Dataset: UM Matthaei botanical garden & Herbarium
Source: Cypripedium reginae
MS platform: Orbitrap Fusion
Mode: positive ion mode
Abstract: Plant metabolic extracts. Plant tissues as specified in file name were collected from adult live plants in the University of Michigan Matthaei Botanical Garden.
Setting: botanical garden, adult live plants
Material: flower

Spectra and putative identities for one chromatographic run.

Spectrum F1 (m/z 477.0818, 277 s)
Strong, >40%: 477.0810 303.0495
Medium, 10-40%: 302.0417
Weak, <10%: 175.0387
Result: Composition C25H17O10+; not identified further. (p = 0.97).
Annotated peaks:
  477.0810: C25H17O10+ precursor
  303.0495: C15H11O7+
  302.0417: C15H10O7+•
  175.0387: C10H7O3+

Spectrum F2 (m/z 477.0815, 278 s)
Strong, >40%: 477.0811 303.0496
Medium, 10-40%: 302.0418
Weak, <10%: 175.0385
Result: Composition C25H17O10+; not identified further. (p = 0.97).
Annotated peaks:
  477.0811: C25H17O10+ precursor
  303.0496: C15H11O7+
  302.0418: C15H10O7+•

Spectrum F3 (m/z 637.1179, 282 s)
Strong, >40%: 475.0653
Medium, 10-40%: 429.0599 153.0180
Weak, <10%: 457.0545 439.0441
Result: Likely formula C31H24O15 ([M+H]+, ion C31H25O15+). (p = 0.97).
Annotated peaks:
  475.0653: C25H15O10+
  429.0599: C24H13O8+
  153.0180: C7H5O4+

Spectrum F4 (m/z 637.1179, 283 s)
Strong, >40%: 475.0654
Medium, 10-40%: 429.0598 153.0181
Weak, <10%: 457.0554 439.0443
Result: Likely formula C31H24O15 ([M+H]+, ion C31H25O15+). (p = 0.97).
Annotated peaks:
  475.0654: C25H15O10+
  457.0554: C25H13O9+
  429.0598: C24H13O8+
  153.0181: C7H5O4+

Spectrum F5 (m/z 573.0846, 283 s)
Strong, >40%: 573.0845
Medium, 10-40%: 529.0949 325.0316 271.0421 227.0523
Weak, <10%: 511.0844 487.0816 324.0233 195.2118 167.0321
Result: Level 3: C24H22O15 | [M+Na]+ | Quercetin 3-O-malonylglucoside or isomer | O=C(O)CC(=O)OCC1OC(Oc2c(-c3ccc(O)c(O)c3)oc3cc(O)cc(O)c3c2=O)C(O)C(O)C1O.
Annotated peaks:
  573.0845: C24H22NaO15+ precursor
  529.0949: C23H22NaO13+ loss of CO2
  325.0316: C15H10NaO7+
  271.0421: C9H12NaO8+
  227.0523: C8H12NaO6+
  167.0321: C6H8NaO4+

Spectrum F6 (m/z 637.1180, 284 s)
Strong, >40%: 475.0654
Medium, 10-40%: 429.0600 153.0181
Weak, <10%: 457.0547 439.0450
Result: Likely formula C31H24O15 ([M+H]+, ion C31H25O15+). (p = 0.97).
Annotated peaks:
  475.0654: C25H15O10+
  457.0547: C25H13O9+
  429.0600: C24H13O8+
  153.0181: C7H5O4+

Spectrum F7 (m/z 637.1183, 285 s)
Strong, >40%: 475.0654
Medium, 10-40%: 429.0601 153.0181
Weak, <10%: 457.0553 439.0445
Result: Likely formula C31H24O15 ([M+H]+, ion C31H25O15+). (p = 0.97).
Annotated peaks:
  475.0654: C25H15O10+
  457.0553: C25H13O9+
  429.0601: C24H13O8+
  153.0181: C7H5O4+

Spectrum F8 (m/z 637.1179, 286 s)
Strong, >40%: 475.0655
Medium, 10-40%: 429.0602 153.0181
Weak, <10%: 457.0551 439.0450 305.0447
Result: Likely formula C31H24O15 ([M+H]+, ion C31H25O15+). (p = 0.97).
Annotated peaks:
  475.0655: C25H15O10+
  457.0551: C25H13O9+
  429.0602: C24H13O8+
  153.0181: C7H5O4+

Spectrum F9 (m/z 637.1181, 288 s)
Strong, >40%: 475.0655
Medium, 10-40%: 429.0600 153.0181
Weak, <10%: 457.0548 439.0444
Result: Likely formula C31H24O15 ([M+H]+, ion C31H25O15+). (p = 0.97).
Annotated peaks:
  475.0655: C25H15O10+
  457.0548: C25H13O9+
  429.0600: C24H13O8+
  153.0181: C7H5O4+

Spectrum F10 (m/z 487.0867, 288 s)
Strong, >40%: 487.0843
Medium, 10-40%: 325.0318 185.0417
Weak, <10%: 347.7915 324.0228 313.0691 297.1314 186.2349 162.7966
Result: Composition C21H20NaO12+; not identified further. (p = 0.99).
Annotated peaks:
  487.0843: C21H20NaO12+ precursor
  325.0318: C15H10NaO7+
  313.0691: C15H14NaO6+
  185.0417: C6H10NaO5+
Candidates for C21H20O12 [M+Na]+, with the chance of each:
  Hyperoside, O=c1c(OC2OC(CO)C(O)C(O)C2O)c(-c2ccc(O)c(O)c2)oc2cc(O)cc(O)c12: 0.14
  Isoquercitroside, O=c1c(OC2OC(C(O)CO)C(O)C2O)c(-c2ccc(O)c(O)c2)oc2cc(O)cc(O)c12: 0.07
  not listed: 0.79

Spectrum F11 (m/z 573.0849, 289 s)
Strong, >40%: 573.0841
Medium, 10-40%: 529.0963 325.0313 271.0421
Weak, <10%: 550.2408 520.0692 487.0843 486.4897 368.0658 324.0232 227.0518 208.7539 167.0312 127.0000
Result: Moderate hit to Quercetin 3-O-malonylglucoside, O=C(O)CC(=O)OCC1OC(Oc2c(-c3ccc(O)c(O)c3)oc3cc(O)cc(O)c3c2=O)C(O)C(O)C1O; C24H22O15 as [M+Na]+. The formula is firmer than the structure.
Annotated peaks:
  573.0841: C24H22NaO15+ precursor
  529.0963: C23H22NaO13+ loss of CO2
  487.0843: C21H20NaO12+ loss of C3H2O3
  325.0313: C15H10NaO7+
  271.0421: C9H12NaO8+
  167.0312: C6H8NaO4+
  127.0000: C3H4NaO4+

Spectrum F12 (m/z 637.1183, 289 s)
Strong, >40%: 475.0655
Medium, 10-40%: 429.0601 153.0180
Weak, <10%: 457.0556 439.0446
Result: Likely formula C31H24O15 ([M+H]+, ion C31H25O15+). (p = 0.97).
Annotated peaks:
  475.0655: C25H15O10+
  457.0556: C25H13O9+
  429.0601: C24H13O8+
  153.0180: C7H5O4+

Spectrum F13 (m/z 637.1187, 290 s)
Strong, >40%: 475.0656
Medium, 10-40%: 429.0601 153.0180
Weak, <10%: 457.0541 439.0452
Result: Likely formula C31H24O15 ([M+H]+, ion C31H25O15+). (p = 0.97).
Annotated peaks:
  475.0656: C25H15O10+
  429.0601: C24H13O8+
  153.0180: C7H5O4+

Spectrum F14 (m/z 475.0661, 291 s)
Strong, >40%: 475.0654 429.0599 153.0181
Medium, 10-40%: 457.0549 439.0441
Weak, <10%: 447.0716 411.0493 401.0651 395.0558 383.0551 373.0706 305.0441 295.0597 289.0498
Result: Best ion formula, uncertain: C25H15O10+. (p = 0.87).
Annotated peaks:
  475.0654: C25H15O10+ precursor
  457.0549: C25H13O9+ loss of H2O
  447.0716: C24H15O9+ loss of CO
  429.0599: C24H13O8+ loss of CH2O2
  401.0651: C23H13O7+ loss of C2H2O3
  373.0706: C22H13O6+
  295.0597: C17H11O5+
  153.0181: C7H5O4+

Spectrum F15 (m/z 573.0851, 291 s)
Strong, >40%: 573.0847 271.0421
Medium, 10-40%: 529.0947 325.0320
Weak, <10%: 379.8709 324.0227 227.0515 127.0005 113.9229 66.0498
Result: Level 3: C24H22O15 | [M+Na]+ | Quercetin 3-O-malonylglucoside or isomer | O=C(O)CC(=O)OCC1OC(Oc2c(-c3ccc(O)c(O)c3)oc3cc(O)cc(O)c3c2=O)C(O)C(O)C1O.
Annotated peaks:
  573.0847: C24H22NaO15+ precursor
  529.0947: C23H22NaO13+ loss of CO2
  325.0320: C15H10NaO7+
  271.0421: C9H12NaO8+
  127.0005: C3H4NaO4+

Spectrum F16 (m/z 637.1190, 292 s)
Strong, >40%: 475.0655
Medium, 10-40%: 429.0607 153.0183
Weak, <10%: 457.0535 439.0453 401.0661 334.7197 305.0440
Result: Likely formula C31H24O15 ([M+H]+, ion C31H25O15+). (p = 0.97).
Annotated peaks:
  475.0655: C25H15O10+
  429.0607: C24H13O8+
  153.0183: C7H5O4+

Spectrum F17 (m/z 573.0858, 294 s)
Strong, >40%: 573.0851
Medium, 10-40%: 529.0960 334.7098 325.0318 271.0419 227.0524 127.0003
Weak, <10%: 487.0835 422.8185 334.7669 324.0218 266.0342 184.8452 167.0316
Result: Quercetin 3-O-malonylglucoside, O=C(O)CC(=O)OCC1OC(Oc2c(-c3ccc(O)c(O)c3)oc3cc(O)cc(O)c3c2=O)C(O)C(O)C1O or a close isomer (C24H22O15, [M+Na]+). (p = 0.94).
Annotated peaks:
  573.0851: C24H22NaO15+ precursor
  529.0960: C23H22NaO13+ loss of CO2
  325.0318: C15H10NaO7+
  271.0419: C9H12NaO8+
  227.0524: C8H12NaO6+
  167.0316: C6H8NaO4+
  127.0003: C3H4NaO4+
Candidates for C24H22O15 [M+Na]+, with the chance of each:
  Quercetin 3-O-malonylglucoside, O=C(O)CC(=O)OCC1OC(Oc2c(-c3ccc(O)c(O)c3)oc3cc(O)cc(O)c3c2=O)C(O)C(O)C1O: 0.36
  O=C(O)CC(=O)OC1C(O)C(CO)OC(Oc2c(-c3ccc(O)c(O)c3)oc3cc(O)cc(O)c3c2=O)C1O: 0.07
  not listed: 0.57

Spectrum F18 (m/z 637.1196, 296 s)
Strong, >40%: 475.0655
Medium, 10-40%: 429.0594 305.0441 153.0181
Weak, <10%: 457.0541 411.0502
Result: Likely formula C31H24O15 ([M+H]+, ion C31H25O15+). (p = 0.97).
Annotated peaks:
  475.0655: C25H15O10+
  153.0181: C7H5O4+

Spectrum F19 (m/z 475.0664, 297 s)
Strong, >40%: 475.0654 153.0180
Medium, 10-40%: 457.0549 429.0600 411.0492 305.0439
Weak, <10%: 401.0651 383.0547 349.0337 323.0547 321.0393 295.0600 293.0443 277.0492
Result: Best ion formula, uncertain: C25H15O10+. (p = 0.87).
Annotated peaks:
  475.0654: C25H15O10+ precursor
  457.0549: C25H13O9+ loss of H2O
  429.0600: C24H13O8+ loss of CH2O2
  401.0651: C23H13O7+ loss of C2H2O3
  323.0547: C18H11O6+
  295.0600: C17H11O5+
  293.0443: C17H9O5+
  153.0180: C7H5O4+

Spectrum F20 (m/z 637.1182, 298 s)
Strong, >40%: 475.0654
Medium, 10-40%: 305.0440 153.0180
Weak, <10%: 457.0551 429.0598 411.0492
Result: Likely formula C31H24O15 ([M+H]+, ion C31H25O15+). (p = 0.97).
Annotated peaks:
  475.0654: C25H15O10+
  457.0551: C25H13O9+
  429.0598: C24H13O8+
  153.0180: C7H5O4+

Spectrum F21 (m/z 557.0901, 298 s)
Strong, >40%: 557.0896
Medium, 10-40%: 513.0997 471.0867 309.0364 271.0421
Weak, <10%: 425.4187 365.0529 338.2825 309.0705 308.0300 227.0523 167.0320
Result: Level 3: related to the [M+Na]+ ion of Quercetin 3-O-malonylglucoside, O=C(O)CC(=O)OCC1OC(Oc2c(-c3ccc(O)c(O)c3)oc3cc(O)cc(O)c3c2=O)C(O)C(O)C1O, with -O (-15.9949 Da). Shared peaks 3, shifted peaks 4. Ion C24H22NaO14+, neutral C24H22O14. Treat the relationship as a lead only.
Annotated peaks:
  557.0896: C24H22NaO14+ precursor
  513.0997: C23H22NaO12+ loss of CO2
  309.0364: C15H10NaO6+
  308.0300: C15H9NaO6+•
  271.0421: C9H12NaO8+
  227.0523: C8H12NaO6+
  167.0320: C6H8NaO4+

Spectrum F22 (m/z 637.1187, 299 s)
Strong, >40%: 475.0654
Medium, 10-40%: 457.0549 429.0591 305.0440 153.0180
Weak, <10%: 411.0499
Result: Likely formula C31H24O15 ([M+H]+, ion C31H25O15+). (p = 0.97).
Annotated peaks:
  475.0654: C25H15O10+
  457.0549: C25H13O9+
  153.0180: C7H5O4+

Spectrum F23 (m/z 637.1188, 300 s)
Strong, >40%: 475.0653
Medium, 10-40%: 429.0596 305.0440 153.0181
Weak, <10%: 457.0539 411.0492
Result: Likely formula C31H24O15 ([M+H]+, ion C31H25O15+). (p = 0.97).
Annotated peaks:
  475.0653: C25H15O10+
  153.0181: C7H5O4+

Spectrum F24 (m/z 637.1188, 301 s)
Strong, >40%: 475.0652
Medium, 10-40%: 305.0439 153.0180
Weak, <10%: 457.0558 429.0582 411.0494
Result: Likely formula C31H24O15 ([M+H]+, ion C31H25O15+). (p = 0.96).
Annotated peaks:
  475.0652: C25H15O10+
  457.0558: C25H13O9+
  153.0180: C7H5O4+

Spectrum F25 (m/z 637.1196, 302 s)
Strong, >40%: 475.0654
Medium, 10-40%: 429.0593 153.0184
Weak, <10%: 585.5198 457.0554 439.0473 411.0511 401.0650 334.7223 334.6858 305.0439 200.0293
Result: Likely formula C31H24O15 ([M+H]+, ion C31H25O15+). (p = 0.95).
Annotated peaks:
  475.0654: C25H15O10+
  457.0554: C25H13O9+
  401.0650: C23H13O7+
  153.0184: C7H5O4+

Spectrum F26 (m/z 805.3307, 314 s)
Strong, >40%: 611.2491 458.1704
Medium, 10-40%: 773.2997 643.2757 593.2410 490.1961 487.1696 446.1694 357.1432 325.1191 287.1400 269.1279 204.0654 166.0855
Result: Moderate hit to Ep-PxB-5, C=CC1=C(C)C(=Cc2[nH]c(C3c4[nH]c(Cc5[nH]c(C=O)c(C)c5CCOC5OC(CO)C(O)C(O)C5O)c(C)c4C(=O)C3C(=O)OC)c(CCC(=O)O)c2C)NC1=O; C41H48N4O13 as [M+H]+. The formula is firmer than the structure.
Annotated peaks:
  593.2410: C34H33N4O6+
  490.1961: C24H30N2O9+•
  487.1696: C21H29NO12+•
  458.1704: C26H24N3O5+
  446.1694: C22H26N2O8+•
  357.1432: C16H23NO8+•
  325.1191: C18H17N2O4+
  287.1400: C16H19N2O3+
  269.1279: C16H17N2O2+
  204.0654: C11H10NO3+

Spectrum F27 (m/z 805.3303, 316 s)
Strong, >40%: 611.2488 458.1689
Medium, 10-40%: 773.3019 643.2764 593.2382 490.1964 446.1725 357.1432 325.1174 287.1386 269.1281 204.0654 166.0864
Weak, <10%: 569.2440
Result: Level 3: C41H48N4O13 | [M+H]+ | Ep-PxB-5 or isomer | C=CC1=C(C)C(=Cc2[nH]c(C3c4[nH]c(Cc5[nH]c(C=O)c(C)c5CCOC5OC(CO)C(O)C(O)C5O)c(C)c4C(=O)C3C(=O)OC)c(CCC(=O)O)c2C)NC1=O.
Annotated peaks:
  773.3019: C40H45N4O12+ loss of CH4O
  643.2764: C35H39N4O8+
  611.2488: C33H39O11+
  593.2382: C33H37O10+
  490.1964: C27H28N3O6+
  458.1689: C23H26N2O8+•
  446.1725: C25H24N3O5+
  357.1432: C16H23NO8+•
  287.1386: C16H19N2O3+
  269.1281: C16H17N2O2+
  204.0654: C11H10NO3+
  166.0864: C9H12NO2+

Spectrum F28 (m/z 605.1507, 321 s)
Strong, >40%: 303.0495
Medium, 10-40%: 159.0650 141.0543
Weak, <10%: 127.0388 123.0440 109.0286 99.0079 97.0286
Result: Best ion formula, uncertain: C28H29O15+. (p = 0.83).
Annotated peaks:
  303.0495: C15H11O7+
  159.0650: C7H11O4+
  141.0543: C7H9O3+
  127.0388: C6H7O3+
  123.0440: C7H7O2+
  97.0286: C5H5O2+

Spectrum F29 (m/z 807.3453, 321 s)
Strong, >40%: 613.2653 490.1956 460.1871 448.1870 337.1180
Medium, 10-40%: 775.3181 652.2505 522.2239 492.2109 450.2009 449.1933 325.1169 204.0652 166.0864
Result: Likely formula C41H50N4O13 ([M+H]+, ion C41H51N4O13+). (p = 0.99).
Annotated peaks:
  775.3181: C40H47N4O12+ loss of CH4O
  652.2505: C33H38N3O11+
  522.2239: C28H32N3O7+
  492.2109: C24H32N2O9+•
  490.1956: C24H30N2O9+•
  460.1871: C26H26N3O5+
  450.2009: C22H30N2O8+•
  449.1933: C22H29N2O8+
  448.1870: C25H26N3O5+
  337.1180: C19H17N2O4+
  325.1169: C15H19NO7+•
  204.0652: C11H10NO3+
  166.0864: C9H12NO2+
Candidates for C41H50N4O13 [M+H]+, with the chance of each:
  C=CC1=C(C)C(Cc2[nH]c(C3c4[nH]c(Cc5[nH]c(C=O)c(C)c5CCOC5OC(CO)C(O)C(O)C5O)c(C)c4C(=O)C3C(=O)OC)c(CCC(=O)O)c2C)NC1=O: 0.48
  not listed: 0.52

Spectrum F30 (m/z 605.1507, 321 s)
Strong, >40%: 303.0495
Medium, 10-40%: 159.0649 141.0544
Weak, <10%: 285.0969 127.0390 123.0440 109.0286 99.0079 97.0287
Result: Best ion formula, uncertain: C28H29O15+. (p = 0.83).
Annotated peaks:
  303.0495: C15H11O7+
  285.0969: C13H17O7+
  159.0649: C7H11O4+
  141.0544: C7H9O3+
  127.0390: C6H7O3+
  123.0440: C7H7O2+
  109.0286: C6H5O2+
  97.0287: C5H5O2+

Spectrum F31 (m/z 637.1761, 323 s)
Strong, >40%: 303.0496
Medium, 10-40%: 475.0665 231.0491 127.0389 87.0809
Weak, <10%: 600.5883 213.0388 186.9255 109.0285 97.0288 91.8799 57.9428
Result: Likely formula C29H32O16 ([M+H]+, ion C29H33O16+). (p = 0.93).
Annotated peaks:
  303.0496: C15H11O7+
  213.0388: C9H9O6+
  127.0389: C6H7O3+
  109.0285: C6H5O2+
  97.0288: C5H5O2+
  87.0809: C5H11O+

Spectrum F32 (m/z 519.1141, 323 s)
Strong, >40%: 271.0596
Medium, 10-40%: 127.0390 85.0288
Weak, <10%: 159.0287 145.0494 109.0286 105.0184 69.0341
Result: Composition C24H23O13+; not identified further. (p = 1.00).
Annotated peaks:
  271.0596: C15H11O5+
  159.0287: C6H7O5+
  145.0494: C6H9O4+
  127.0390: C6H7O3+
  109.0286: C6H5O2+
  105.0184: C3H5O4+
  85.0288: C4H5O2+

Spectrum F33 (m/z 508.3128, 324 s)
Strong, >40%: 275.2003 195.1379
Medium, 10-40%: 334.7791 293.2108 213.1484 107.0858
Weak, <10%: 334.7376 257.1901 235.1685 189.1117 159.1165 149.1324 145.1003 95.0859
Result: Likely formula C24H42O10 ([M+NH4]+, ion C24H46NO10+). (p = 0.93).
Annotated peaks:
  275.2003: C18H27O2+
  257.1901: C18H25O+
  213.1484: C12H21O3+
  195.1379: C12H19O2+
  189.1117: C9H17O4+
  159.1165: C12H15+
  149.1324: C11H17+
  107.0858: C8H11+
  95.0859: C7H11+
